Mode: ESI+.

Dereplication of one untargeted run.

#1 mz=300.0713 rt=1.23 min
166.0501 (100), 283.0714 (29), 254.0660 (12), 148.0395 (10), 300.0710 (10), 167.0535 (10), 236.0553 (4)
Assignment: C12H14NO8+; most likely C12H13NO8 as [M+H]+. No structure assigned.
Peaks:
- 148.0395 C8H6NO2+
- 166.0501 C8H8NO3+
- 236.0553 C11H10NO5+ (loss of CH2O2 + H2O)
- 254.0660 C11H12NO6+ (loss of CH2O2)
- 300.0710 C12H14NO8+ precursor

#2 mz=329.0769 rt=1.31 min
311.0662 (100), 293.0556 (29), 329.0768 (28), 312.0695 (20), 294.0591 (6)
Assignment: C16H13N2O6+; most likely C16H12N2O6 as [M+H]+. No structure assigned.
Structure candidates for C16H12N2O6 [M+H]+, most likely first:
- Actinocin, Cc1c2oc3c(C)ccc(C(=O)O)c3nc-2c(C(=O)O)c(N)c1=O 0.16
- O=C(O)c1cccc(N=CC=Nc2cccc(C(=O)O)c2O)c1O 0.10
- O=C(O)c1cc(N=CC=Nc2ccc(O)c(C(=O)O)c2)ccc1O 0.05
- O=C(O)c1ccc(N=CC=Nc2ccc(C(=O)O)c(O)c2)cc1O 0.04
- not listed 0.65
Peaks:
- 293.0556 C16H9N2O4+ (loss of 2 H2O)
- 311.0662 C16H11N2O5+ (loss of H2O)
- 329.0768 C16H13N2O6+ precursor

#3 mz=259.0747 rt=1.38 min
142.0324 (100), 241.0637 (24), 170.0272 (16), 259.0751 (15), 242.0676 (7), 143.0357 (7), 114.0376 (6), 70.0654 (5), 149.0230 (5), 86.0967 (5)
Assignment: C10H15N2O4S+; most likely C10H14N2O4S as [M+H]+. No structure assigned. Likely class: Carboxylic acids and derivatives.
Peaks:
- 70.0654 C4H8N+
- 86.0967 C5H12N+
- 114.0376 C5H8NS+
- 142.0324 C6H8NOS+
- 149.0230 C8H5O3+
- 170.0272 C7H8NO2S+ (loss of C3H7NO2)
- 241.0637 C10H13N2O3S+ (loss of H2O)
- 259.0751 C10H15N2O4S+ precursor

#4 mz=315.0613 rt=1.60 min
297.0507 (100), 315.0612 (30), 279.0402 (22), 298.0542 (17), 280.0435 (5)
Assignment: C15H11N2O6+; most likely C15H10N2O6 as [M+H]+. No structure assigned.
Peaks:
- 297.0507 C15H9N2O5+ (loss of H2O)
- 315.0612 C15H11N2O6+ precursor

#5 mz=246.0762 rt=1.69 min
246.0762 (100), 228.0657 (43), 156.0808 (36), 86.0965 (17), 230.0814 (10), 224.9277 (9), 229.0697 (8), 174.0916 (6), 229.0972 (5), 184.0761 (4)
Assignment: The ion is C13H12NO4+.
Peaks:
- 156.0808 C11H10N+ (loss of C2H2O4)
- 174.0916 C11H12NO+ (loss of C2O3)
- 184.0761 C12H10NO+ (loss of CH2O3)
- 228.0657 C13H10NO3+ (loss of H2O)
- 246.0762 C13H12NO4+ precursor

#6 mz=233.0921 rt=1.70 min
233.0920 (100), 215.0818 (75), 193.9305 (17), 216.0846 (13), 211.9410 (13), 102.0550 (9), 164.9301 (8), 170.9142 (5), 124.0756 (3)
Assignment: C12H13N2O3+; most likely C12H12N2O3 as [M+H]+. No structure assigned.
Structure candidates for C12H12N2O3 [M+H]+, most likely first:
- nalidixic acid, CCn1cc(C(=O)O)c(=O)c2ccc(C)nc21 0.39
- not listed 0.61
Peaks:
- 102.0550 C4H8NO2+
- 124.0756 C7H10NO+
- 215.0818 C12H11N2O2+ (loss of H2O)
- 233.0920 C12H13N2O3+ precursor

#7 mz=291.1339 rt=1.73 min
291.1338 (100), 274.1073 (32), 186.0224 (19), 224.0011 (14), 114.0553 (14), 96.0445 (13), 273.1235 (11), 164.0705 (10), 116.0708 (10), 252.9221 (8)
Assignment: The ion is C15H19N2O4+.
Peaks:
- 96.0445 C5H6NO+
- 114.0553 C5H8NO2+
- 116.0708 C5H10NO2+
- 164.0705 C9H10NO2+
- 273.1235 C15H17N2O3+ (loss of H2O)
- 274.1073 C15H16NO4+ (loss of NH3)
- 291.1338 C15H19N2O4+ precursor

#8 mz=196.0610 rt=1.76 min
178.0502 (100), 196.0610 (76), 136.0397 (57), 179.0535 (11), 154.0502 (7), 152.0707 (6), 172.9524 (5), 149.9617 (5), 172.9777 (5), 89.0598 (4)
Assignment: C9H10NO4+; most likely C9H9NO4 as [M+H]+. No structure assigned.
Peaks:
- 136.0397 C7H6NO2+ (loss of C2H4O2)
- 152.0707 C8H10NO2+ (loss of CO2)
- 154.0502 C7H8NO3+ (loss of C2H2O)
- 178.0502 C9H8NO3+ (loss of H2O)
- 196.0610 C9H10NO4+ precursor

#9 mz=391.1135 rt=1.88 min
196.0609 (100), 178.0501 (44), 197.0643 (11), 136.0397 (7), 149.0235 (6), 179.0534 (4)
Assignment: The ion is C18H19N2O8+. Likely class: Benzene and substituted derivatives.
Peaks:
- 136.0397 C7H6NO2+
- 149.0235 C8H5O3+
- 178.0501 C9H8NO3+
- 196.0609 C9H10NO4+

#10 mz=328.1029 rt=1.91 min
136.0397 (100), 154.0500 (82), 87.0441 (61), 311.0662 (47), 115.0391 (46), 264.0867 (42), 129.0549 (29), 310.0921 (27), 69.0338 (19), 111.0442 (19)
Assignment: C14H18NO8+; most likely C14H17NO8 as [M+H]+. No structure assigned. Likely class: Benzene and substituted derivatives.
Peaks:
- 69.0338 C4H5O+
- 87.0441 C4H7O2+
- 111.0442 C6H7O2+
- 115.0391 C5H7O3+
- 129.0549 C6H9O3+
- 136.0397 C7H6NO2+
- 154.0500 C7H8NO3+
- 264.0867 C13H14NO5+ (loss of CH2O2 + H2O)
- 310.0921 C14H16NO7+ (loss of H2O)

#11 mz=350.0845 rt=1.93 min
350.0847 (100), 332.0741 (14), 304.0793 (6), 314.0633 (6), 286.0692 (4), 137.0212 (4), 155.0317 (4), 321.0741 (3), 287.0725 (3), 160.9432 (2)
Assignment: C14H17NNaO8+; most likely C14H17NO8 as [M+Na]+. No structure assigned. Likely class: Benzene and substituted derivatives. Another ion of the same compound would help confirm this.
Peaks:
- 137.0212 C5H6NaO3+
- 155.0317 C5H8NaO4+
- 286.0692 C13H13NNaO5+ (loss of CH2O2 + H2O)
- 304.0793 C13H15NNaO6+ (loss of CH2O2)
- 332.0741 C14H15NNaO7+ (loss of H2O)
- 350.0847 C14H17NNaO8+ precursor

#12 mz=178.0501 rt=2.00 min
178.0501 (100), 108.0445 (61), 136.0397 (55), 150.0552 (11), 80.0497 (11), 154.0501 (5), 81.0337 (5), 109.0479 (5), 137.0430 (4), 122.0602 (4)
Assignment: The ion is C9H8NO3+. Likely class: Benzene and substituted derivatives.
Peaks:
- 80.0497 C5H6N+ (loss of C4H2O3)
- 81.0337 C5H5O+ (loss of C4H3NO2)
- 108.0445 C6H6NO+ (loss of C3H2O2)
- 122.0602 C7H8NO+ (loss of C2O2)
- 136.0397 C7H6NO2+ (loss of C2H2O)
- 150.0552 C8H8NO2+ (loss of CO)
- 178.0501 C9H8NO3+ precursor

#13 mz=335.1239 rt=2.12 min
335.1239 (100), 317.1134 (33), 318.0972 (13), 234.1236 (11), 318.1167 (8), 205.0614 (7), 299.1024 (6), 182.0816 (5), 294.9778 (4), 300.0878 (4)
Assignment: The ion is C16H19N2O6+.
Peaks:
- 182.0816 C9H12NO3+
- 205.0614 C10H9N2O3+
- 299.1024 C16H15N2O4+ (loss of 2 H2O)
- 300.0878 C16H14NO5+ (loss of H2O + NH3)
- 317.1134 C16H17N2O5+ (loss of H2O)
- 318.0972 C16H16NO6+ (loss of NH3)
- 335.1239 C16H19N2O6+ precursor

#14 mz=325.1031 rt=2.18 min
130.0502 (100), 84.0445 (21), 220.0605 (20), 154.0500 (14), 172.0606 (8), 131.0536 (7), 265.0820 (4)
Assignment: C14H17N2O7+; most likely C14H16N2O7 as [M+H]+. No structure assigned. Likely class: Carboxylic acids and derivatives.
Structure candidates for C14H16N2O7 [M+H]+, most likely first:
- CC(=O)NC(CCC(=O)Nc1ccc(O)c(C(=O)O)c1)C(=O)O (in silico) 0.15
- CC(=O)NC(CCC(=O)Nc1cc(O)cc(C(=O)O)c1)C(=O)O (in silico) 0.03
- not listed 0.82
Peaks:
- 84.0445 C4H6NO+
- 130.0502 C5H8NO3+
- 154.0500 C7H8NO3+
- 172.0606 C7H10NO4+
- 220.0605 C11H10NO4+
- 265.0820 C12H13N2O5+ (loss of C2H4O2)

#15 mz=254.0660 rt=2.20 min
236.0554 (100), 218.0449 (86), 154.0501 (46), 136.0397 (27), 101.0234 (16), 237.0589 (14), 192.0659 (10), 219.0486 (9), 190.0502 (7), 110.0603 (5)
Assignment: C11H12NO6+; most likely C11H11NO6 as [M+H]+. No structure assigned. Likely class: Benzene and substituted derivatives.
Structure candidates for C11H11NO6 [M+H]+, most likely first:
- 5-(3-carboxypropanoylamino)-2-hydroxybenzoic acid, O=C(O)CCC(=O)Nc1ccc(O)c(C(=O)O)c1 0.49
- 4-(3-carboxypropanoylamino)-2-hydroxybenzoic acid, O=C(O)CCC(=O)Nc1ccc(C(=O)O)c(O)c1 0.12
- not listed 0.39
Peaks:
- 101.0234 C4H5O3+
- 110.0603 C6H8NO+
- 136.0397 C7H6NO2+
- 154.0501 C7H8NO3+
- 190.0502 C10H8NO3+ (loss of CH2O2 + H2O)
- 192.0659 C10H10NO3+ (loss of CH2O3)
- 218.0449 C11H8NO4+ (loss of 2 H2O)
- 236.0554 C11H10NO5+ (loss of H2O)

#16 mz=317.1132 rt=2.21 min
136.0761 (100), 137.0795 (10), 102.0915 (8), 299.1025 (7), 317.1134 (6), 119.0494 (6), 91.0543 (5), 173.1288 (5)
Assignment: C16H17N2O5+; most likely C16H16N2O5 as [M+H]+. No structure assigned. Likely class: Carboxylic acids and derivatives.
Structure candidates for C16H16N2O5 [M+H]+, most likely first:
- NC(Cc1ccc(O)cc1)C(=O)Nc1ccc(O)c(C(=O)O)c1 (in silico) 0.20
- not listed 0.80
Peaks:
- 91.0543 C7H7+
- 119.0494 C8H7O+
- 136.0761 C8H10NO+
- 299.1025 C16H15N2O4+ (loss of H2O)
- 317.1134 C16H17N2O5+ precursor

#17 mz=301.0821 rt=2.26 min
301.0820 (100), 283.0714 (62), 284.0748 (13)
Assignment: C15H13N2O5+; most likely C15H12N2O5 as [M+H]+. No structure assigned.
Structure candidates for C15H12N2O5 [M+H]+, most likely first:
- CN(C)c1ccc2nc3c(C(=O)O)cc(=O)c(O)c-3oc2c1 0.25
- not listed 0.75
Peaks:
- 283.0714 C15H11N2O4+ (loss of H2O)
- 301.0820 C15H13N2O5+ precursor

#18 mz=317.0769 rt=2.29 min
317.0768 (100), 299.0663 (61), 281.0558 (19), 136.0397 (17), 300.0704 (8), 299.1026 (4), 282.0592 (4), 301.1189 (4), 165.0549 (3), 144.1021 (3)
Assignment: C15H13N2O6+; most likely C15H12N2O6 as [M+H]+. No structure assigned. Likely class: Benzene and substituted derivatives.
Peaks:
- 136.0397 C7H6NO2+
- 165.0549 C9H9O3+
- 281.0558 C15H9N2O4+ (loss of 2 H2O)
- 299.0663 C15H11N2O5+ (loss of H2O)
- 317.0768 C15H13N2O6+ precursor

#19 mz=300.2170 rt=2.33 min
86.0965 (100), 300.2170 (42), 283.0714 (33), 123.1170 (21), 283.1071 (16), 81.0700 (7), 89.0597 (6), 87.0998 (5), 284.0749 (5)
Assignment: The ion is C16H30NO4+.
Structure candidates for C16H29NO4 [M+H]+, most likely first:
- CCN1C(C)(C)CC(OC(=O)CCCC(=O)O)CC1(C)C (in silico) 0.11
- CCN1C(C)(C)CC(OC(=O)CCC(=O)OC)CC1(C)C 0.04
- CN1C(C)(C)CC(OC(=O)CCCCC(=O)O)CC1(C)C 0.04
- not listed 0.81
Peaks:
- 81.0700 C6H9+
- 86.0965 C5H12N+
- 123.1170 C9H15+
- 300.2170 C16H30NO4+ precursor

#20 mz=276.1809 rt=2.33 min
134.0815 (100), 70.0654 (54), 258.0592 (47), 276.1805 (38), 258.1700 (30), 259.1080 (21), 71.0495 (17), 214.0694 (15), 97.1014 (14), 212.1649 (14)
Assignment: C13H26NO5+; most likely C13H25NO5 as [M+H]+. No structure assigned.
Peaks:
- 70.0654 C4H8N+
- 71.0495 C4H7O+
- 97.1014 C7H13+
- 134.0815 C5H12NO3+
- 212.1649 C12H22NO2+ (loss of CH2O2 + H2O)
- 258.1700 C13H24NO4+ (loss of H2O)
- 276.1805 C13H26NO5+ precursor

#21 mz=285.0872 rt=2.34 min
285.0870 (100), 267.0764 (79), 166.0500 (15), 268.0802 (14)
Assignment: The ion is C15H13N2O4+.
Peaks:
- 166.0500 C8H8NO3+
- 267.0764 C15H11N2O3+ (loss of H2O)
- 285.0870 C15H13N2O4+ precursor

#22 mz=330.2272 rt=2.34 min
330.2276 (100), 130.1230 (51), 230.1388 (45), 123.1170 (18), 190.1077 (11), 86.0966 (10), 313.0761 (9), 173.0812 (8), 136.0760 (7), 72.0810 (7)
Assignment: C17H32NO5+; most likely C17H31NO5 as [M+H]+. No structure assigned.
Peaks:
- 72.0810 C4H10N+
- 86.0966 C5H12N+
- 123.1170 C9H15+
- 130.1230 C7H16NO+
- 136.0760 C8H10NO+
- 173.0812 C8H13O4+
- 190.1077 C8H16NO4+
- 230.1388 C11H20NO4+
- 330.2276 C17H32NO5+ precursor

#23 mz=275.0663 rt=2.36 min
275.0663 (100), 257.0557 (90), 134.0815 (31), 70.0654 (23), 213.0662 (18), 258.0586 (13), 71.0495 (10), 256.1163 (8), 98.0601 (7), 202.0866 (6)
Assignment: The ion is C13H11N2O5+.
Peaks:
- 213.0662 C12H9N2O2+ (loss of CH2O3)
- 257.0557 C13H9N2O4+ (loss of H2O)
- 275.0663 C13H11N2O5+ precursor

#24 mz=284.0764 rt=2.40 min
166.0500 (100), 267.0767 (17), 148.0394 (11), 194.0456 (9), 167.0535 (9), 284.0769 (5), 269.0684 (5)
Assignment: C12H14NO7+; most likely C12H13NO7 as [M+H]+. No structure assigned. Likely class: Carboxylic acids and derivatives.
Peaks:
- 148.0394 C8H6NO2+
- 166.0500 C8H8NO3+
- 194.0456 C9H8NO4+ (loss of C3H6O3)
- 284.0769 C12H14NO7+ precursor

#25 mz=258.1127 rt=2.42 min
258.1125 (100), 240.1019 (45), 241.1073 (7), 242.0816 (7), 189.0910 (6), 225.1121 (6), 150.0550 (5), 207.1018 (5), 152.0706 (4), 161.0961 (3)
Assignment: Tentative composition C15H16NO3+. Another ion of the same compound would help confirm this.
Peaks:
- 150.0550 C8H8NO2+
- 152.0706 C8H10NO2+
- 161.0961 C11H13O+ (loss of C4H3NO2)
- 189.0910 C12H13O2+ (loss of C3H3NO)
- 240.1019 C15H14NO2+ (loss of H2O)
- 242.0816 C14H12NO3+ (loss of CH4)
- 258.1125 C15H16NO3+ precursor

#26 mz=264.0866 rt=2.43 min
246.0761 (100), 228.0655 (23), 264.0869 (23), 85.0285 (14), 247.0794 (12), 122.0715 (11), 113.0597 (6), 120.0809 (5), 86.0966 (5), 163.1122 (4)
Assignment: C13H14NO5+; most likely C13H13NO5 as [M+H]+. No structure assigned.
Peaks:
- 85.0285 C4H5O2+
- 113.0597 C6H9O2+
- 120.0809 C8H10N+
- 228.0655 C13H10NO3+ (loss of 2 H2O)
- 246.0761 C13H12NO4+ (loss of H2O)
- 264.0869 C13H14NO5+ precursor

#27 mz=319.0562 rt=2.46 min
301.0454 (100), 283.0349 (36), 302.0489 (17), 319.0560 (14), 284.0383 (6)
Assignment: C14H11N2O7+; most likely C14H10N2O7 as [M+H]+. No structure assigned.
Structure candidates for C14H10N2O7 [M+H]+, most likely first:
- O=C(O)c1cc(N=Nc2cc(C(=O)O)c(O)cc2O)ccc1O (in silico) 0.06
- O=C(O)c1cc(N=Nc2ccc(O)c(C(=O)O)c2O)ccc1O (in silico) 0.03
- Nc1c(O)cc(N=C2C(=O)C=CC=C2C(=O)O)c(O)c1C(=O)O 0.03
- not listed 0.88
Peaks:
- 301.0454 C14H9N2O6+ (loss of H2O)
- 319.0560 C14H11N2O7+ precursor

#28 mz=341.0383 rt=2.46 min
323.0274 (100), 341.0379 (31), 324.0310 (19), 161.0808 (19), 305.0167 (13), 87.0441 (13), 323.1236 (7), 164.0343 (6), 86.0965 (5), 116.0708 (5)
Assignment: C14H10N2NaO7+; most likely C14H10N2O7 as [M+Na]+. No structure assigned. Another ion of the same compound would help confirm this.
Peaks:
- 164.0343 C8H6NO3+
- 323.0274 C14H8N2NaO6+ (loss of H2O)
- 341.0379 C14H10N2NaO7+ precursor

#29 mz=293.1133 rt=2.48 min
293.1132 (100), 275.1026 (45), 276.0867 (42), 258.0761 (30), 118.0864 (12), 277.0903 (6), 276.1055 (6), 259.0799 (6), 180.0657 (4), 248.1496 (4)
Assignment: The ion is C14H17N2O5+.
Peaks:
- 118.0864 C5H12NO2+
- 180.0657 C9H10NO3+
- 258.0761 C14H12NO4+ (loss of H2O + NH3)
- 275.1026 C14H15N2O4+ (loss of H2O)
- 276.0867 C14H14NO5+ (loss of NH3)
- 293.1132 C14H17N2O5+ precursor

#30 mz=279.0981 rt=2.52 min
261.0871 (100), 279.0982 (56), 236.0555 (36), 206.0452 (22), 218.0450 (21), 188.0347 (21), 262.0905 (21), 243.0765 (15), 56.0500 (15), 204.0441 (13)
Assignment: C13H15N2O5+; most likely C13H14N2O5 as [M+H]+. No structure assigned.
Peaks:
- 56.0500 C3H6N+
- 188.0347 C10H6NO3+ (loss of C3H9NO2)
- 206.0452 C10H8NO4+ (loss of C3H7NO)
- 218.0450 C11H8NO4+ (loss of C2H7NO)
- 236.0555 C11H10NO5+ (loss of C2H5N)
- 243.0765 C13H11N2O3+ (loss of 2 H2O)
- 261.0871 C13H13N2O4+ (loss of H2O)
- 279.0982 C13H15N2O5+ precursor
